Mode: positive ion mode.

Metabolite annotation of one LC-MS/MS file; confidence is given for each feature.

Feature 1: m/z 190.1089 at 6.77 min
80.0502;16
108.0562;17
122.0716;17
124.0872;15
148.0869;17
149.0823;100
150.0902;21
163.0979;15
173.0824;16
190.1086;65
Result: The ion is C9H12N5+.
Peak assignments: 190.1086 C9H12N5+ (precursor); 173.0824 C9H9N4+ loss of NH3; 163.0979 C8H11N4+ loss of HCN; 150.0902 C7H10N4+•; 149.0823 C7H9N4+ loss of C2H3N; 148.0869 C8H10N3+ loss of CH2N2; 124.0872 C6H10N3+ loss of C3H2N2; 122.0716 C6H8N3+ loss of C3H4N2; 108.0562 C5H6N3+ loss of C4H6N2; 80.0502 C5H6N+

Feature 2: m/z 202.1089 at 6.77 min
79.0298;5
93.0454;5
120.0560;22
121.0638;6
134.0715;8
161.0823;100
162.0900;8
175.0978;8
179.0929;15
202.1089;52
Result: The ion is C10H12N5+.
Peak assignments: 202.1089 C10H12N5+ (precursor); 175.0978 C9H11N4+ loss of HCN; 161.0823 C8H9N4+ loss of C2H3N; 134.0715 C7H8N3+ loss of C3H4N2; 120.0560 C6H6N3+ loss of C4H6N2; 93.0454 C5H5N2+; 79.0298 C4H3N2+

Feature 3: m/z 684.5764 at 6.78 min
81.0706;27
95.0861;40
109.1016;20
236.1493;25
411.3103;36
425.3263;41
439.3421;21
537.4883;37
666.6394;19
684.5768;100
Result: DGTS or DGTA betaine lipid; DGTS 30:0; C40H77NO7; [M+H]+.
Peak assignments: 684.5768 C40H78NO7+ (precursor); 537.4883 C34H65O4+; 439.3421 C26H47O5+; 425.3263 C25H45O5+; 236.1493 C10H22NO5+; 109.1016 C8H13+; 95.0861 C7H11+; 81.0706 C6H9+

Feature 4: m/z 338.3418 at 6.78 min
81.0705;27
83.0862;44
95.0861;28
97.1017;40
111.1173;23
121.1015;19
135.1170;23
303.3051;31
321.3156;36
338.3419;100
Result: Likely formula C22H43NO ([M+H]+, ion C22H44NO+). Likely class: Fatty Acyls.
Peak assignments: 338.3419 C22H44NO+ (precursor); 321.3156 C22H41O+ loss of NH3; 303.3051 C22H39+ loss of H2O + NH3; 135.1170 C10H15+; 121.1015 C9H13+; 111.1173 C8H15+; 97.1017 C7H13+; 95.0861 C7H11+; 83.0862 C6H11+; 81.0705 C6H9+

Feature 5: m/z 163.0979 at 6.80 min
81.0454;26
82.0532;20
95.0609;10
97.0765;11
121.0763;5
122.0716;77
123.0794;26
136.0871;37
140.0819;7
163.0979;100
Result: The ion is C8H11N4+.
Peak assignments: 163.0979 C8H11N4+ (precursor); 136.0871 C7H10N3+ loss of HCN; 123.0794 C6H9N3+•; 122.0716 C6H8N3+ loss of C2H3N; 121.0763 C7H9N2+ loss of CH2N2; 97.0765 C5H9N2+ loss of C3H2N2; 95.0609 C5H7N2+ loss of C3H4N2; 81.0454 C4H5N2+ loss of C4H6N2

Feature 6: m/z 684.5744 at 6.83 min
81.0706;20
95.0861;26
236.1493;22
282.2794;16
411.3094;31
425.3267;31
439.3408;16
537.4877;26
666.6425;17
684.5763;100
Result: Lipid: DGTS 30:0 (C40H77NO7, [M+H]+).
Peak assignments: 684.5763 C40H78NO7+ (precursor); 537.4877 C34H65O4+; 425.3267 C25H45O5+; 282.2794 C18H36NO+; 236.1493 C10H22NO5+; 95.0861 C7H11+; 81.0706 C6H9+

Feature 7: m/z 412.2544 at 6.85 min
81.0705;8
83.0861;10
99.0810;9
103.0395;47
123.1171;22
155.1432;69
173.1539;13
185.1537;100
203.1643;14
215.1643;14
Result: Likely formula C18H34O9 ([M+NH4]+, ion C18H38NO9+).
Peak assignments: 215.1643 C12H23O3+; 203.1643 C11H23O3+; 185.1537 C11H21O2+; 173.1539 C10H21O2+; 155.1432 C10H19O+; 123.1171 C9H15+; 103.0395 C4H7O3+; 99.0810 C6H11O+; 83.0861 C6H11+; 81.0705 C6H9+

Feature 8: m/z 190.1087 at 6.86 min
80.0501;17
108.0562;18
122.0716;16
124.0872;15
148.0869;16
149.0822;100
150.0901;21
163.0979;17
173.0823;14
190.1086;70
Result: The ion is C9H12N5+.
Peak assignments: 190.1086 C9H12N5+ (precursor); 173.0823 C9H9N4+ loss of NH3; 163.0979 C8H11N4+ loss of HCN; 150.0901 C7H10N4+•; 149.0822 C7H9N4+ loss of C2H3N; 148.0869 C8H10N3+ loss of CH2N2; 124.0872 C6H10N3+ loss of C3H2N2; 122.0716 C6H8N3+ loss of C3H4N2; 108.0562 C5H6N3+ loss of C4H6N2; 80.0501 C5H6N+

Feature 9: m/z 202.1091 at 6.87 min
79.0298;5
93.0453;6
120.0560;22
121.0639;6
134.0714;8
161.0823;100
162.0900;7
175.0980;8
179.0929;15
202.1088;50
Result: The ion is C10H12N5+.
Peak assignments: 202.1088 C10H12N5+ (precursor); 175.0980 C9H11N4+ loss of HCN; 161.0823 C8H9N4+ loss of C2H3N; 134.0714 C7H8N3+ loss of C3H4N2; 120.0560 C6H6N3+ loss of C4H6N2; 93.0453 C5H5N2+; 79.0298 C4H3N2+

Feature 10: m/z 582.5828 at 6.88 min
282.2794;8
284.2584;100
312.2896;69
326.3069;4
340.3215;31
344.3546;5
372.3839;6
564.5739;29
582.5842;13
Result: Likely formula C37H75NO3 ([M+H]+, ion C37H76NO3+).
Peak assignments: 582.5842 C37H76NO3+ (precursor); 564.5739 C37H74NO2+ loss of H2O; 372.3839 C23H50NO2+; 344.3546 C21H46NO2+; 340.3215 C21H42NO2+; 326.3069 C20H40NO2+; 284.2584 C17H34NO2+; 282.2794 C18H36NO+

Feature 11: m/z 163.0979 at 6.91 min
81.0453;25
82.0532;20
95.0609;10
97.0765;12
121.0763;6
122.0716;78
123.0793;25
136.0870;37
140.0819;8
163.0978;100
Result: The ion is C8H11N4+.
Peak assignments: 163.0978 C8H11N4+ (precursor); 136.0870 C7H10N3+ loss of HCN; 123.0793 C6H9N3+•; 122.0716 C6H8N3+ loss of C2H3N; 121.0763 C7H9N2+ loss of CH2N2; 97.0765 C5H9N2+ loss of C3H2N2; 95.0609 C5H7N2+ loss of C3H4N2; 81.0453 C4H5N2+ loss of C4H6N2

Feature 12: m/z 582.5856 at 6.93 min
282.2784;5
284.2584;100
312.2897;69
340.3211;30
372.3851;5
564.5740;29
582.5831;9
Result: Likely formula C37H75NO3 ([M+H]+, ion C37H76NO3+).
Peak assignments: 582.5831 C37H76NO3+ (precursor); 564.5740 C37H74NO2+ loss of H2O; 372.3851 C23H50NO2+; 340.3211 C21H42NO2+; 312.2897 C19H38NO2+; 284.2584 C17H34NO2+
